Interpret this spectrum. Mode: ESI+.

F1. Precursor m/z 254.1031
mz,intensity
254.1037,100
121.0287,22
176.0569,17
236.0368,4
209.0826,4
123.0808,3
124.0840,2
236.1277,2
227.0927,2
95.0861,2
C12H16NO5+ fits the precursor and fragments; [M+H]+ of C12H15NO5. Structure not assigned. Eluted at 10.5 min.
Fragment ions: 95.0861: C7H11+ (C5H5NO5 lost) | 121.0287: C7H5O2+ (C5H11NO3 lost) | 123.0808: C8H11O+ (C4H5NO4 lost) | 176.0569: C6H10NO5+ (C6H6 lost) | 209.0826: C11H13O4+ (CH3NO lost) | 227.0927: C11H15O5+ (HCN lost) | 254.1037: precursor

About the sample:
Organism: Mus musculus
MS platform: Q-Exactive
Study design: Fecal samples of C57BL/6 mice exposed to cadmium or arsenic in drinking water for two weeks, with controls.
Strain: C57BL/6
Time: 2 weeks exposure
Material: feces
Medium: drinking water
Method: nanoLC Q-Exactive positive DDA
Dataset: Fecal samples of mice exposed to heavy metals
